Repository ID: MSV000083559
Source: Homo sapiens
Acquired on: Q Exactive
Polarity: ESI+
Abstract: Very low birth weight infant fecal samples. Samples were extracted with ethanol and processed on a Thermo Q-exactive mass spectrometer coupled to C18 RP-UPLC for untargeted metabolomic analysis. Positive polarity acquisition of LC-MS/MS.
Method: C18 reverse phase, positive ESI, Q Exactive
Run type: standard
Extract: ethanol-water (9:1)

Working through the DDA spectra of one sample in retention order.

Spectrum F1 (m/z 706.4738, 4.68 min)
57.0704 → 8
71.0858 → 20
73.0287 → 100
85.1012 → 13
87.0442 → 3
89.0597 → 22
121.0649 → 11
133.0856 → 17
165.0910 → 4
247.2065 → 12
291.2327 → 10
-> Likely formula C36H64O12 ([M+NH4]+, ion C36H68NO12+). (p = 0.93).
Assigned peaks: 57.0704: C4H9+; 71.0858: C5H11+; 73.0287: C3H5O2+; 85.1012: C6H13+; 89.0597: C4H9O2+; 121.0649: C8H9O+; 133.0856: C6H13O3+; 247.2065: C17H27O+; 291.2327: C19H31O2+
Structure candidates for C36H64O12 [M+NH4]+, most likely first: CCCCCCCCCc1ccc(OCCOCCOCCOCCOCCOCCOCCOCCOCCOCCOC=O)cc1 (in silico), p=15%; CCCCCCCCCc1ccc(OCCOCCOCCOCCOCCOCCOCCOCCOCCOCC(=O)OC)cc1, p=8%; CCCCCCCCCc1ccc(OCCOCCOCCOCCOCCOCCOCCOCCOCCOCCC(=O)O)cc1, p=7%; none of these, p=70%

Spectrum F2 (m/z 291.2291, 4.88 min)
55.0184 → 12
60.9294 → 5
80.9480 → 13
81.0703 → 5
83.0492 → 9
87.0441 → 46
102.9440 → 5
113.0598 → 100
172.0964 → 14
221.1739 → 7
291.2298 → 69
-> Ion formula C17H32NaO2+; adduct and structure open. Likely class: Fatty Acyls. This ion alone may not settle the call. (p = 0.95).
Assigned peaks: 55.0184: C3H3O+; 81.0703: C6H9+; 83.0492: C5H7O+; 87.0441: C4H7O2+; 113.0598: C6H9O2+; 291.2298: C17H32NaO2+ (precursor)

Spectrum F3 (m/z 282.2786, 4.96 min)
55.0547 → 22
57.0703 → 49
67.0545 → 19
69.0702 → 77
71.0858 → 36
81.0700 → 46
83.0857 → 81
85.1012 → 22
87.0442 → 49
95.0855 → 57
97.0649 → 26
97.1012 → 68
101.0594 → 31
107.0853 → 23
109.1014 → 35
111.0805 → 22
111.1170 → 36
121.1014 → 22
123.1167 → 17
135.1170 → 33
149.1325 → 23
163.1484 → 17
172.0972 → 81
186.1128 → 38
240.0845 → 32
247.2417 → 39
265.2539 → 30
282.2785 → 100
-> Ion formula C18H36NO+; adduct and structure open. Likely class: Fatty Acyls. (p = 0.98).
Assigned peaks: 55.0547: C4H7+; 57.0703: C4H9+; 67.0545: C5H7+; 69.0702: C5H9+; 71.0858: C5H11+; 81.0700: C6H9+; 83.0857: C6H11+; 85.1012: C6H13+; 95.0855: C7H11+; 97.0649: C6H9O+; 97.1012: C7H13+; 107.0853: C8H11+; 109.1014: C8H13+; 111.0805: C7H11O+; 111.1170: C8H15+; 121.1014: C9H13+; 123.1167: C9H15+; 135.1170: C10H15+; 149.1325: C11H17+; 247.2417: C18H31+; 265.2539: C18H33O+; 282.2785: C18H36NO+ (precursor)

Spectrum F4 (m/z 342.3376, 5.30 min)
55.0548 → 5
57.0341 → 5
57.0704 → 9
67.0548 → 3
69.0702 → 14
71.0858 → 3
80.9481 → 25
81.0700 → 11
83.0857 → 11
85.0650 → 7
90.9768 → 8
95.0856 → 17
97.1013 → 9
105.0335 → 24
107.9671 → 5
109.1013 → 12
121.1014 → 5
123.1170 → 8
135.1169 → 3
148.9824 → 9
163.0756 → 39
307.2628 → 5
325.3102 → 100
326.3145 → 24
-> Ion formula C21H44NO2+; adduct and structure open. (p = 0.99).
Assigned peaks: 55.0548: C4H7+; 57.0341: C3H5O+; 57.0704: C4H9+; 69.0702: C5H9+; 81.0700: C6H9+; 83.0857: C6H11+; 85.0650: C5H9O+; 95.0856: C7H11+; 97.1013: C7H13+; 109.1013: C8H13+; 121.1014: C9H13+; 123.1170: C9H15+; 325.3102: C21H41O2+

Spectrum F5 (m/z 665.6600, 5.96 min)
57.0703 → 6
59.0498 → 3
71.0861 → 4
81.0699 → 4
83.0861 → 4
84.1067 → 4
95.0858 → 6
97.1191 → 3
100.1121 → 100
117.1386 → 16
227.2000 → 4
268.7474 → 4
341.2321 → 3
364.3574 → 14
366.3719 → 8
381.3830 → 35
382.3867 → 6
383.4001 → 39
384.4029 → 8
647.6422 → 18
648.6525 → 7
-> Likely formula C42H84N2O3 ([M+H]+, ion C42H85N2O3+). (p = 0.97).
Assigned peaks: 57.0703: C4H9+; 71.0861: C5H11+; 81.0699: C6H9+; 83.0861: C6H11+; 95.0858: C7H11+; 100.1121: C6H14N+; 117.1386: C6H17N2+; 364.3574: C24H46NO+; 366.3719: C24H48NO+; 381.3830: C24H49N2O+; 383.4001: C24H51N2O+; 647.6422: C42H83N2O2+
Structure candidates for C42H84N2O3 [M+H]+, most likely first: CCCCCCCCCCCCCCCCCC(=O)NCCCCCCNC(=O)CCCCCCCCCCC(O)CCCCCC (in silico), p=18%; CCCCCCCCCCCCCCCCCC(=O)NCCCCCCNC(=O)CC(O)CCCCCCCCCCCCCCC (in silico), p=3%; none of these, p=79%

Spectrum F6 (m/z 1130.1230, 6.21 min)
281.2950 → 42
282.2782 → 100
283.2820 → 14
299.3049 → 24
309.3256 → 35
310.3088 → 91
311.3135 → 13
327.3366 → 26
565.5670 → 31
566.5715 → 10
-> Ion formula C72H145N4O4+; adduct and structure open. (p = 0.91).
Assigned peaks: 281.2950: C18H37N2+; 299.3049: C18H39N2O+; 309.3256: C20H41N2+; 327.3366: C20H43N2O+
Structure candidates for C36H72N2O2 [2M+H]+, most likely first: N-[2-(hexadecanoylamino)ethyl]octadecanamide, CCCCCCCCCCCCCCCCCC(=O)NCCNC(=O)CCCCCCCCCCCCCCC, p=30%; none of these, p=70%

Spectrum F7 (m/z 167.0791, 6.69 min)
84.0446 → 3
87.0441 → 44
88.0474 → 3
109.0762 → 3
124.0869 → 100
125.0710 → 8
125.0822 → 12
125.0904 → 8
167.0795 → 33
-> Unknown.

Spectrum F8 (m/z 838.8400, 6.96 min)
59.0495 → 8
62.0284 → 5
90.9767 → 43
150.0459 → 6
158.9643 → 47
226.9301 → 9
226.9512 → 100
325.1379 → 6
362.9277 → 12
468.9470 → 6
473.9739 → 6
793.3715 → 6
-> No confident match or formula.

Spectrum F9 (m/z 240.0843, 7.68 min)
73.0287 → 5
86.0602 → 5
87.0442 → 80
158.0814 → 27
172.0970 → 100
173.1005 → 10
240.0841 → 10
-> Ion formula C9H15NNaO5+; adduct and structure open. This ion alone may not settle the call. (p = 0.93).
Assigned peaks: 73.0287: C3H5O2+; 86.0602: C4H8NO+; 87.0442: C4H7O2+; 158.0814: C7H12NO3+; 172.0970: C8H14NO3+; 240.0841: C9H15NNaO5+ (precursor)
